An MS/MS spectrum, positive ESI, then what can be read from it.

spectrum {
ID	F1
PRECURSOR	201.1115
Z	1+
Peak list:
67.054, 1 | 79.054, 6 <C6H7+ loss of C4H10O4> | 81.070, 9 <C6H9+ loss of C4H8O4> | 95.085, 18 <C7H11+ loss of C3H6O4> | 105.070, 19 <C8H9+ loss of C2H8O4> | 107.085, 1 | 123.080, 100 <C8H11O+ loss of C2H6O3> | 133.064, 7 <C9H9O+ loss of CH8O3> | 141.091, 5 <C8H13O2+ loss of C2H4O2> | 151.075, 98 <C9H11O2+ loss of CH6O2>
155.974, 1 | 169.085, 4 | 183.101, 4 <C10H15O3+ loss of H2O> | 187.096, 2
}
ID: Composition C10H17O4+; not identified further. Eluted at 6.7 min.

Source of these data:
Source given for the study: environmental samples
Preparation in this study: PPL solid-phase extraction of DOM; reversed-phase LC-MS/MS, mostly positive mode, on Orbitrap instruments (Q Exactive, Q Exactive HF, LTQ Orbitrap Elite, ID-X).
Extract: PPL solid-phase extraction
Method: laboratory 16
Material: algae extract
Study: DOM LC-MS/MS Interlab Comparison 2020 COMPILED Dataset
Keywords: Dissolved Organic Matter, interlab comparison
